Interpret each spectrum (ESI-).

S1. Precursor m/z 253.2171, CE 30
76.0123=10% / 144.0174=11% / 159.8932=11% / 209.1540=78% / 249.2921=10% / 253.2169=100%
The ion is C16H29O2-. May be an in-source fragment. (p = 0.94). Elutes at 10.8 min.
Fragment ions: m/z 209.1540 C13H21O2-; m/z 253.2169 precursor

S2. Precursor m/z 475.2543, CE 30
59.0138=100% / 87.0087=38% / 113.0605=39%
The ion is C23H39O10-. (p = 0.93). Elutes at 10.8 min.
Fragment ions: m/z 59.0138 C2H3O2-; m/z 87.0087 C3H3O3-; m/z 113.0605 C6H9O2-

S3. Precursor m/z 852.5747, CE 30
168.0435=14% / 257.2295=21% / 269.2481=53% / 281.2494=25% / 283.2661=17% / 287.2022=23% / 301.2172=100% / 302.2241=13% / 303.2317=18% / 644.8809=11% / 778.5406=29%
Level 3: PC 17:0_20:5 | C45H80NO8P | [M+CH3COO]-. Elutes at 10.8 min.
Fragment ions: m/z 168.0435 C4H11NO4P-; m/z 269.2481 C17H33O2-; m/z 281.2494 C18H33O2-; m/z 287.2022 C19H27O2-; m/z 301.2172 C20H29O2-; m/z 302.2241 C20H30O2-•; m/z 778.5406 C44H77NO8P-

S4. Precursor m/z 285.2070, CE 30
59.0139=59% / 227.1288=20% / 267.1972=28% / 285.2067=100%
The ion is C16H29O4-. (p = 0.99). Elutes at 10.8 min.
Fragment ions: m/z 59.0139 C2H3O2-; m/z 227.1288 C12H19O4-; m/z 267.1972 C16H27O3-; m/z 285.2067 precursor

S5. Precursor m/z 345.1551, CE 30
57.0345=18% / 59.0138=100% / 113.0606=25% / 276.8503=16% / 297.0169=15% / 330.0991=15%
The ion is C16H25O8-. (p = 0.97). Elutes at 10.8 min.
Fragment ions: m/z 57.0345 C3H5O-; m/z 59.0138 C2H3O2-; m/z 113.0606 C6H9O2-

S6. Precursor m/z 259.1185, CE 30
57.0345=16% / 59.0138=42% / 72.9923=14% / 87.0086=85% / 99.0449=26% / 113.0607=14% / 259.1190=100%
The ion is C12H19O6-. (p = 1.00). Elutes at 10.8 min.
Fragment ions: m/z 57.0345 C3H5O-; m/z 59.0138 C2H3O2-; m/z 72.9923 C2HO3-; m/z 87.0086 C3H3O3-; m/z 99.0449 C5H7O2-; m/z 113.0607 C6H9O2-; m/z 259.1190 precursor

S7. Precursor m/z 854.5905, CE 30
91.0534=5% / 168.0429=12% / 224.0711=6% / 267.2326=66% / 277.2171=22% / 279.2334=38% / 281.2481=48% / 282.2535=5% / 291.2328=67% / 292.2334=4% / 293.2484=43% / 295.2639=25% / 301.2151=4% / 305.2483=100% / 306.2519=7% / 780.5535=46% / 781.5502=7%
phosphatidylcholine; PC 37:4; C45H82NO8P; [M+CH3COO]-. Elutes at 10.8 min.
Fragment ions: m/z 168.0429 C4H11NO4P-; m/z 224.0711 C14H10NO2-; m/z 267.2326 C17H31O2-; m/z 277.2171 C18H29O2-; m/z 279.2334 C18H31O2-; m/z 281.2481 C18H33O2-; m/z 291.2328 C19H31O2-; m/z 293.2484 C19H33O2-; m/z 295.2639 C19H35O2-; m/z 305.2483 C20H33O2-; m/z 780.5535 C44H79NO8P-

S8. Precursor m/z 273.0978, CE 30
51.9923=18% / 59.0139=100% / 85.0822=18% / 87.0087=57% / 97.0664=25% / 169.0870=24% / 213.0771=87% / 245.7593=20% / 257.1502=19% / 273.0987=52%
The ion is C12H17O7-. (p = 0.99). Elutes at 10.8 min.
Fragment ions: m/z 59.0139 C2H3O2-; m/z 87.0087 C3H3O3-; m/z 97.0664 C6H9O-; m/z 169.0870 C9H13O3-; m/z 213.0771 C10H13O5-; m/z 273.0987 precursor

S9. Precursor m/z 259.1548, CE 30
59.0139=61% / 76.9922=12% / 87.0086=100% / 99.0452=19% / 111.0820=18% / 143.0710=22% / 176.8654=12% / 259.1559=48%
The ion is C13H23O5-. (p = 1.00). Elutes at 10.8 min.
Fragment ions: m/z 59.0139 C2H3O2-; m/z 87.0086 C3H3O3-; m/z 99.0452 C5H7O2-; m/z 111.0820 C7H11O-; m/z 143.0710 C7H11O3-; m/z 259.1559 precursor

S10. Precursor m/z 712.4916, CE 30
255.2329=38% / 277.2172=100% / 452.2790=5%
Level 3: PE 16:0_18:3 | C39H72NO8P | [M-H]-. Double-bond positions are not determined. Elutes at 10.8 min.
Fragment ions: m/z 255.2329 C16H31O2-; m/z 277.2172 C18H29O2-; m/z 452.2790 C21H43NO7P-

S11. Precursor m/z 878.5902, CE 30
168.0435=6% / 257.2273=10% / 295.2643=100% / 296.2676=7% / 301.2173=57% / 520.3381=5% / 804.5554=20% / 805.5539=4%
Lipid: PC 19:1_20:5 (C47H82NO8P, [M+CH3COO]-). Elutes at 10.8 min.
Fragment ions: m/z 168.0435 C4H11NO4P-; m/z 257.2273 C19H29-; m/z 295.2643 C19H35O2-; m/z 301.2173 C20H29O2-; m/z 804.5554 C46H79NO8P-

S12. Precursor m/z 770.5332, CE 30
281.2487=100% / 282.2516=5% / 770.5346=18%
No annotation. Elutes at 10.8 min.

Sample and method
Sample origin: Caenorhabditis elegans
Instrument: Thermo Orbitrap ID-X Tribrid
Preparation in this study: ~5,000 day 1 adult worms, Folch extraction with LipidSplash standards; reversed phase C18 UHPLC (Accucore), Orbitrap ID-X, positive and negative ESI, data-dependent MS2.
Material: whole worms (day 1 adults)
Genotype: wild type
Medium: NGM plates with OP50, 51 mM NaCl
Method: negative mode lipidomics, C18
Time: day 1 adult
Data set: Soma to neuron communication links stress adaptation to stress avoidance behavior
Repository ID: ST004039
